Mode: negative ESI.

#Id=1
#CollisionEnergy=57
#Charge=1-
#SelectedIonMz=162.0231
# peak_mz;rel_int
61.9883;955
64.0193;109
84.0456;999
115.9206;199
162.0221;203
Ion formula C5H8NO3S-; adduct and structure open. Likely class: Carboxylic acids and derivatives. (p = 0.99). Retention 285 s.
Peak assignments: 64.0193 C4H2N- (CH6O3S lost) | 84.0456 C4H6NO- (CH2O2S lost) | 162.0221 precursor

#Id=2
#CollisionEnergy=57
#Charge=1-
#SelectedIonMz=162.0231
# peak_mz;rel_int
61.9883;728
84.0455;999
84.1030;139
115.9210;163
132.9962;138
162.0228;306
Ion formula C5H8NO3S-; adduct and structure open. Likely class: Carboxylic acids and derivatives. (p = 0.99). Retention 291 s.
Peak assignments: 84.0455 C4H6NO- (CH2O2S lost) | 132.9962 C4H5O3S- (CH3N lost) | 162.0228 precursor

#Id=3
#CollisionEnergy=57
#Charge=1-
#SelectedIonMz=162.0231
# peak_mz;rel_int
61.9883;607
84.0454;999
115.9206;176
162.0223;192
Ion formula C5H8NO3S-; adduct and structure open. Likely class: Carboxylic acids and derivatives. (p = 0.99). Retention 296 s.
Peak assignments: 84.0454 C4H6NO- (CH2O2S lost) | 162.0223 precursor

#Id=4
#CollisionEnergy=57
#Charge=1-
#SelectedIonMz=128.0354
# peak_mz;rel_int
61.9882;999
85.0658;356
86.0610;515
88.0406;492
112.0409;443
Ion formula C5H6NO3-; adduct and structure open. (p = 0.97). Retention 299 s.

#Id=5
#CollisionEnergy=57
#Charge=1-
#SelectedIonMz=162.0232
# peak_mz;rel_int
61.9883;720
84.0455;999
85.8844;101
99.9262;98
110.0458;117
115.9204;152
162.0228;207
Ion formula C5H8NO3S-; adduct and structure open. (p = 0.99). Retention 301 s.
Peak assignments: 84.0455 C4H6NO- (CH2O2S lost) | 162.0228 precursor

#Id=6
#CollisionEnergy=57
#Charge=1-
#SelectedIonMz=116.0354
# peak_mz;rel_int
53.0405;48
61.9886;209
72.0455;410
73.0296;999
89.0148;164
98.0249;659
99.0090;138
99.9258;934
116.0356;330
Ion formula C4H6NO3-; adduct and structure open. (p = 1.00). Retention 304 s.
Peak assignments: 72.0455 C3H6NO- (CO2 lost) | 73.0296 C3H5O2- (HNCO lost) | 98.0249 C4H4NO2- (H2O lost) | 99.0090 C4H3O3- (NH3 lost) | 116.0356 precursor

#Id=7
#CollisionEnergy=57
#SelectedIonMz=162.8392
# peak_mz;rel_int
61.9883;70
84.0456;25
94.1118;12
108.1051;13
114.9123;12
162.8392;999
Not annotated. Retention 306 s.

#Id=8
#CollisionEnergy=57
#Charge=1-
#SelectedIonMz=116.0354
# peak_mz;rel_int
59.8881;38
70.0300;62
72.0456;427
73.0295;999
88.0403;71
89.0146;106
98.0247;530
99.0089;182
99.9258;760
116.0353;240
Ion formula C4H6NO3-; adduct and structure open. (p = 1.00). Retention 309 s.
Peak assignments: 70.0300 C3H4NO- (CH2O2 lost) | 72.0456 C3H6NO- (CO2 lost) | 73.0295 C3H5O2- (HNCO lost) | 88.0403 C3H6NO2- (CO lost) | 98.0247 C4H4NO2- (H2O lost) | 99.0089 C4H3O3- (NH3 lost) | 116.0353 precursor

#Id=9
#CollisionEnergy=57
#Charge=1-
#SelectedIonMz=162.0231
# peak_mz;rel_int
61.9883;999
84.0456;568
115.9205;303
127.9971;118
Ion formula C5H8NO3S-; adduct and structure open. Likely class: Carboxylic acids and derivatives. (p = 0.99). Retention 310 s.
Peak assignments: 84.0456 C4H6NO- (CH2O2S lost)

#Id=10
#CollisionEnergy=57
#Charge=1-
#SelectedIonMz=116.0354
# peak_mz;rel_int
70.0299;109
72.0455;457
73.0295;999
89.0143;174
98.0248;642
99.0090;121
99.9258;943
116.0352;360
Ion formula C4H6NO3-; adduct and structure open. (p = 1.00). Retention 314 s.
Peak assignments: 70.0299 C3H4NO- (CH2O2 lost) | 72.0455 C3H6NO- (CO2 lost) | 73.0295 C3H5O2- (HNCO lost) | 98.0248 C4H4NO2- (H2O lost) | 99.0090 C4H3O3- (NH3 lost) | 116.0352 precursor

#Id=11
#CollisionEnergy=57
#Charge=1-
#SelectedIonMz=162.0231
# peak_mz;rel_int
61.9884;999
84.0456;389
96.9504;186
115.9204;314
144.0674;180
Ion formula C5H8NO3S-; adduct and structure open. Likely class: Carboxylic acids and derivatives. (p = 0.99). Retention 315 s.
Peak assignments: 84.0456 C4H6NO- (CH2O2S lost)

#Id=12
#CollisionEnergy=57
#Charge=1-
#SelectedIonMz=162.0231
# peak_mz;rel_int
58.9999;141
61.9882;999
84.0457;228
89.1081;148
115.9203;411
Ion formula C5H8NO3S-; adduct and structure open. Likely class: Carboxylic acids and derivatives. (p = 0.99). Retention 319 s.
Peak assignments: 84.0457 C4H6NO- (CH2O2S lost)

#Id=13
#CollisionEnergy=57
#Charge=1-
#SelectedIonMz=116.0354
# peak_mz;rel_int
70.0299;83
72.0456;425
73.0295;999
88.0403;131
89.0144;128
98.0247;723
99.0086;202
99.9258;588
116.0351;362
Ion formula C4H6NO3-; adduct and structure open. (p = 1.00). Retention 319 s.
Peak assignments: 70.0299 C3H4NO- (CH2O2 lost) | 72.0456 C3H6NO- (CO2 lost) | 73.0295 C3H5O2- (HNCO lost) | 88.0403 C3H6NO2- (CO lost) | 98.0247 C4H4NO2- (H2O lost) | 99.0086 C4H3O3- (NH3 lost) | 116.0351 precursor

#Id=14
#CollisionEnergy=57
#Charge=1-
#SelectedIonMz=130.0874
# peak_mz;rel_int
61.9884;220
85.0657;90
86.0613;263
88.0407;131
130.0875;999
Ion formula C6H12NO2-; adduct and structure open. (p = 0.98). Retention 320 s.
Peak assignments: 85.0657 C5H9O- (CH3NO lost) | 86.0613 C4H8NO- (C2H4O lost) | 88.0407 C3H6NO2- (C3H6 lost) | 130.0875 precursor

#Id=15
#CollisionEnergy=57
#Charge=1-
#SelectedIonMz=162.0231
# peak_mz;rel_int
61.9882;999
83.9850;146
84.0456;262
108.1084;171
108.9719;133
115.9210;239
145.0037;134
Ion formula C5H8NO3S-; adduct and structure open. Likely class: Carboxylic acids and derivatives. (p = 0.99). Retention 324 s.
Peak assignments: 83.9850 C3O3-• | 84.0456 C4H6NO- (CH2O2S lost)

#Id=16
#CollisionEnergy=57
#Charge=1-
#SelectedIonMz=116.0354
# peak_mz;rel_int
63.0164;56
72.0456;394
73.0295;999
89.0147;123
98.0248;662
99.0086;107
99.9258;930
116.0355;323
Ion formula C4H6NO3-; adduct and structure open. (p = 1.00). Retention 324 s.
Peak assignments: 72.0456 C3H6NO- (CO2 lost) | 73.0295 C3H5O2- (HNCO lost) | 98.0248 C4H4NO2- (H2O lost) | 99.0086 C4H3O3- (NH3 lost) | 116.0355 precursor

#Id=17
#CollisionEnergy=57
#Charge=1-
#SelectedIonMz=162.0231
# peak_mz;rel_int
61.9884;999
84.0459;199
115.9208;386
Ion formula C5H8NO3S-; adduct and structure open. (p = 0.99). Retention 328 s.
Peak assignments: 84.0459 C4H6NO- (CH2O2S lost)

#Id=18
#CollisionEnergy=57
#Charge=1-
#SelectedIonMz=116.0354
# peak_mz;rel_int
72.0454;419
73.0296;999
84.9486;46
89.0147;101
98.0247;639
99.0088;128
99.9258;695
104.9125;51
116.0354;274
Ion formula C4H6NO3-; adduct and structure open. (p = 1.00). Retention 329 s.
Peak assignments: 72.0454 C3H6NO- (CO2 lost) | 73.0296 C3H5O2- (HNCO lost) | 98.0247 C4H4NO2- (H2O lost) | 99.0088 C4H3O3- (NH3 lost) | 116.0354 precursor

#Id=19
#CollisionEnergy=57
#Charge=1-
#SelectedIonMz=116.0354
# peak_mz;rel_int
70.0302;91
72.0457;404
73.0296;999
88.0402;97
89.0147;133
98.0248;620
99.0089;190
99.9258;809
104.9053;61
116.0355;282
Ion formula C4H6NO3-; adduct and structure open. (p = 1.00). Retention 335 s.
Peak assignments: 70.0302 C3H4NO- (CH2O2 lost) | 72.0457 C3H6NO- (CO2 lost) | 73.0296 C3H5O2- (HNCO lost) | 88.0402 C3H6NO2- (CO lost) | 98.0248 C4H4NO2- (H2O lost) | 99.0089 C4H3O3- (NH3 lost) | 116.0355 precursor

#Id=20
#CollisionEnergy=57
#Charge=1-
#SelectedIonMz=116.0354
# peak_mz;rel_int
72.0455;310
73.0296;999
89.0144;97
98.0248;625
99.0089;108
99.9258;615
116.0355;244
Ion formula C4H6NO3-; adduct and structure open. (p = 1.00). Retention 340 s.
Peak assignments: 72.0455 C3H6NO- (CO2 lost) | 73.0296 C3H5O2- (HNCO lost) | 98.0248 C4H4NO2- (H2O lost) | 99.0089 C4H3O3- (NH3 lost) | 116.0355 precursor

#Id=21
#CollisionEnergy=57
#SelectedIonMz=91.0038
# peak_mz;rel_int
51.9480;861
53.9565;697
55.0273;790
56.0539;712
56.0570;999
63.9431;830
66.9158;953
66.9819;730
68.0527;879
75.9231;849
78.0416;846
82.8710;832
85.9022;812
Not annotated. Retention 341 s.

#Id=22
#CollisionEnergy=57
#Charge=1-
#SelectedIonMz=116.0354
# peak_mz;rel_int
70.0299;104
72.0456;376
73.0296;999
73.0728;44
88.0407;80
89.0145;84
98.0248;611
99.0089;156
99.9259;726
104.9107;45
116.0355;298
Ion formula C4H6NO3-; adduct and structure open. (p = 1.00). Retention 345 s.
Peak assignments: 70.0299 C3H4NO- (CH2O2 lost) | 72.0456 C3H6NO- (CO2 lost) | 73.0296 C3H5O2- (HNCO lost) | 88.0407 C3H6NO2- (CO lost) | 98.0248 C4H4NO2- (H2O lost) | 99.0089 C4H3O3- (NH3 lost) | 116.0355 precursor

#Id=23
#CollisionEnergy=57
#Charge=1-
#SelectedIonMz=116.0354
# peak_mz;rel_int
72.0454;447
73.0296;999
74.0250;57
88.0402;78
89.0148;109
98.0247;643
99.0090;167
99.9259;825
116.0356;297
Ion formula C4H6NO3-; adduct and structure open. (p = 1.00). Retention 351 s.
Peak assignments: 72.0454 C3H6NO- (CO2 lost) | 73.0296 C3H5O2- (HNCO lost) | 74.0250 C2H4NO2- (C2H2O lost) | 88.0402 C3H6NO2- (CO lost) | 98.0247 C4H4NO2- (H2O lost) | 99.0090 C4H3O3- (NH3 lost) | 116.0356 precursor

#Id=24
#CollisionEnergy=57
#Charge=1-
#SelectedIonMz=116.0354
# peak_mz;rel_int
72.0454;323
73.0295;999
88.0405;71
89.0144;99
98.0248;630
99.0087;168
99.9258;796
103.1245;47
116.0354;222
Ion formula C4H6NO3-; adduct and structure open. (p = 1.00). Retention 356 s.
Peak assignments: 72.0454 C3H6NO- (CO2 lost) | 73.0295 C3H5O2- (HNCO lost) | 88.0405 C3H6NO2- (CO lost) | 98.0248 C4H4NO2- (H2O lost) | 99.0087 C4H3O3- (NH3 lost) | 116.0354 precursor

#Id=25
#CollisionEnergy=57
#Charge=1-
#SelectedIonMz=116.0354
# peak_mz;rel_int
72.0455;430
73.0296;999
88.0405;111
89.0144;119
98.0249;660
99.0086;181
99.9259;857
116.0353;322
Ion formula C4H6NO3-; adduct and structure open. (p = 1.00). Retention 360 s.
Peak assignments: 72.0455 C3H6NO- (CO2 lost) | 73.0296 C3H5O2- (HNCO lost) | 88.0405 C3H6NO2- (CO lost) | 98.0249 C4H4NO2- (H2O lost) | 99.0086 C4H3O3- (NH3 lost) | 116.0353 precursor

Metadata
Study organism: Eggerthella lenta
Instrument: Thermo Q Exactive HF hybrid Orbitrap
This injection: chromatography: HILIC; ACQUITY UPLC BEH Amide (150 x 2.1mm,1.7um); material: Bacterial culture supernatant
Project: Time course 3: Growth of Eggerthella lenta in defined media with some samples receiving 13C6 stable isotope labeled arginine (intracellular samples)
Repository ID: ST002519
